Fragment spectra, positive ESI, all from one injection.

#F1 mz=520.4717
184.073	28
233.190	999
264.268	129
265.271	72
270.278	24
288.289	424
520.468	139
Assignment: Level 4: C33H61NO3 | [M+H]+. tR 32.2 min.

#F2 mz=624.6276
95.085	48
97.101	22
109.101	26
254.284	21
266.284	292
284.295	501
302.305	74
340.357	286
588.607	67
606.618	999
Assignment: Likely formula C40H81NO3 ([M+H]+, ion C40H82NO3+). Likely class: Sphingolipids. tR 56.2 min.

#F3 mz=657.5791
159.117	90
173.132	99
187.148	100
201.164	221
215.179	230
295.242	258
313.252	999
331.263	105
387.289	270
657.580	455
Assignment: Composition C43H77O4+; not identified further. Likely class: Glycerolipids. tR 57.4 min.

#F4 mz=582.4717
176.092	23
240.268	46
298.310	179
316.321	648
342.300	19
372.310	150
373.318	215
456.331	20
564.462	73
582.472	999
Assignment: Level 4: C34H63NO6 | [M+H]+. tR 29.7 min.

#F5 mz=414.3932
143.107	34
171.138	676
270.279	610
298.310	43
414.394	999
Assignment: Composition C25H52NO3+; not identified further. tR 30.9 min.

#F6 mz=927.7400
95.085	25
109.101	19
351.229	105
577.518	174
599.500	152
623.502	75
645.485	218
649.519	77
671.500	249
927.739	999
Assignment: Ion formula probably C59H100NaO6+. tR 66.9 min.

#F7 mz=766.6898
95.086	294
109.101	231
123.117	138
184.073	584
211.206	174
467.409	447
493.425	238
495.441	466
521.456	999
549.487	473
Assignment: Lipid: TG 44:1 (C47H88O6, [M+NH4]+). Only the total of carbons and double bonds is known. tR 64.3 min.

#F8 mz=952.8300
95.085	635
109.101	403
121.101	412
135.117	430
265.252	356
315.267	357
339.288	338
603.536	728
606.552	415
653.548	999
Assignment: Composition C61H110NO6+; not identified further. Likely class: Glycerolipids. tR 68.3 min.

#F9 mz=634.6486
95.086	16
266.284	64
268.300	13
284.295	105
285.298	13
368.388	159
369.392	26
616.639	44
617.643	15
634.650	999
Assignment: Composition C42H84NO2+; not identified further. Likely class: Sphingolipids. tR 61.9 min.

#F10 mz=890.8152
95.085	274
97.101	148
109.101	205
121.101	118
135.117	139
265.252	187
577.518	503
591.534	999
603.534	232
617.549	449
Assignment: [M+NH4]+ of TG 53:2, C56H104O6 (rule-based lipid annotation). tR 69.4 min.

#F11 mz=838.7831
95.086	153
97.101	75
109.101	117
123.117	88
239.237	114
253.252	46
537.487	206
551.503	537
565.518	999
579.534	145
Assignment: [M+NH4]+ of TG 49:0, C52H100O6 (rule-based lipid annotation). tR 70.5 min.

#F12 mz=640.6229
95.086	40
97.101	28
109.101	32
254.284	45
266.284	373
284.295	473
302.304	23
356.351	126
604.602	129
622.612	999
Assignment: Lipid Cer 40:0;O3 (C40H81NO4, [M+H]+), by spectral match. Compound class: ceramide. tR 55.3 min.

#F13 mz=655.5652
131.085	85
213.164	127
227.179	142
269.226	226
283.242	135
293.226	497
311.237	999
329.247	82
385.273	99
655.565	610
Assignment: Composition C43H75O4+; not identified further. Likely class: Glycerolipids. tR 56.4 min.

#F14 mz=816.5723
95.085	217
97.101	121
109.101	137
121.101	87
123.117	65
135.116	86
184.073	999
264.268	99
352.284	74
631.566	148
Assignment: Likely formula C44H82NO10P ([M+H]+, ion C44H83NO10P+). Likely class: Glycerophospholipids. tR 31.5 min.

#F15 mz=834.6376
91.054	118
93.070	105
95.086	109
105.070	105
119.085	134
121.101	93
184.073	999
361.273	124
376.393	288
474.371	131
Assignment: Composition C49H89NO7P+; not identified further. Likely class: Glycerophospholipids. tR 56.4 min.

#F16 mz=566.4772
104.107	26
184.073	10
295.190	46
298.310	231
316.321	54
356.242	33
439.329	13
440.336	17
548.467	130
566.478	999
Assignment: Level 4: C34H63NO5 | [M+H]+. tR 30.7 min.

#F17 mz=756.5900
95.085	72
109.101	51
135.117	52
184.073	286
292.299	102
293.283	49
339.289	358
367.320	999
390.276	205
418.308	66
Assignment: Composition C43H83NO7P+; not identified further. Likely class: Glycerophospholipids. tR 52.6 min.

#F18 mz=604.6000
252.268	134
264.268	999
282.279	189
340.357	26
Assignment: Composition C40H78NO2+; not identified further. Likely class: Sphingolipids. tR 58.0 min.

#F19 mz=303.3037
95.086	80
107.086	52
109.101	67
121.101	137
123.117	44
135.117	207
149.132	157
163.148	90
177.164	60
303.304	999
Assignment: Composition C22H39+; not identified further. tR 29.2 min.
Chance of each structure for C22H38 [M+H]+: CCC=CCC=CCC=CCC=CCCCCCCCCC (in silico) (0.11); not listed (0.89)

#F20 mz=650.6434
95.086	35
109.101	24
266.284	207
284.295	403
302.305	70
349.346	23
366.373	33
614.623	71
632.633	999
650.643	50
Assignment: Likely formula C42H83NO3 ([M+H]+, ion C42H84NO3+). Likely class: Sphingolipids. tR 55.4 min.

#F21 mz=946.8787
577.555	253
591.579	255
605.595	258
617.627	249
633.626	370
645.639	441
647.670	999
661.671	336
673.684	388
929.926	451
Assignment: Composition C60H116NO6+; not identified further. Likely class: Glycerolipids. tR 72.1 min.

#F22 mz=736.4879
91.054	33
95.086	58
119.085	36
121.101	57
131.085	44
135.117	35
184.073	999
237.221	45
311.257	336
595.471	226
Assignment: Composition C41H71NO8P+; not identified further. Likely class: Glycerophospholipids. tR 32.2 min.

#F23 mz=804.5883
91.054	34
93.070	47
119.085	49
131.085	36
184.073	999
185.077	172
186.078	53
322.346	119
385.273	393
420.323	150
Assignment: Composition C47H83NO7P+; not identified further. Likely class: Glycerophospholipids. tR 52.5 min.

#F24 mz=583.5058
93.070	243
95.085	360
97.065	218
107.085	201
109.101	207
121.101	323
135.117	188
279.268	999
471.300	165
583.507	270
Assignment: Ion formula probably C39H67O3+. tR 42.8 min.

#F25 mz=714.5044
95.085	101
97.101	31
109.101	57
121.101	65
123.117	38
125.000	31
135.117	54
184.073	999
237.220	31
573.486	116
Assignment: Composition C39H73NO8P+; not identified further. Likely class: Glycerophospholipids. tR 35.5 min.

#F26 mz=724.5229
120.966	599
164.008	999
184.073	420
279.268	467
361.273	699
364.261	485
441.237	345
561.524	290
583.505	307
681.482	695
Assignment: Composition C39H76NNaO7P+; not identified further. Likely class: Glycerophospholipids. tR 48.7 min.

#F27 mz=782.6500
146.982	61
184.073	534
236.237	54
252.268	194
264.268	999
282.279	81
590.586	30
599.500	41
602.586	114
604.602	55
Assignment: HexCer 18:1;O2/22:1, C46H87NO8, [M+H]+; hexosylceramide by its class-specific fragments. tR 54.0 min.

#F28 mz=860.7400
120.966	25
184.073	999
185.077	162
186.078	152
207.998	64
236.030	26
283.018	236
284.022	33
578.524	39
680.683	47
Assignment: [M+H]+ of PC O-42:0, C50H102NO7P (rule-based lipid annotation). tR 61.2 min.

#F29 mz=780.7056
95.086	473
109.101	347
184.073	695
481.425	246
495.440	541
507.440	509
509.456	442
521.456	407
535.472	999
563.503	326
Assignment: [M+NH4]+ of TG 45:1, C48H90O6 (rule-based lipid annotation). tR 65.3 min.

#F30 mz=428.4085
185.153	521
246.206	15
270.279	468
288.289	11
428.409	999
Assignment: Composition C26H54NO3+; not identified further. tR 33.7 min.

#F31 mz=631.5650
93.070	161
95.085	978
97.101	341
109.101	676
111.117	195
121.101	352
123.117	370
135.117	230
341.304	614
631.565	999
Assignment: Composition C41H75O4+; not identified further. Likely class: Glycerolipids. tR 30.4 min.

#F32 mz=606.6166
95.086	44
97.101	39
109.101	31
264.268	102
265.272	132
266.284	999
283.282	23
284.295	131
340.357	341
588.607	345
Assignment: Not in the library, but it fragments like Cer 40:1;O2 offset by -15.9949 = -O. Likely C40H79NO2, observed as [M+H]+. Reads as one oxygen fewer (a deoxy form). The formula is firmer than the structure. tR 58.0 min.

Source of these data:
Organism: Homo sapiens
Mass spectrometer: LTQ Orbitrap Velos
Preparation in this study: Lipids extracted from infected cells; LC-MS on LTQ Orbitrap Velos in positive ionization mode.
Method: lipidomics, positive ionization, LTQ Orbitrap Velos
Strain: 2B4
Material: cells
Dose: MOI 5
Treatment: icSARS-CoV infection
Time: 60 h post-infection
Title: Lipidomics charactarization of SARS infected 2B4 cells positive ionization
Keywords: proteomics
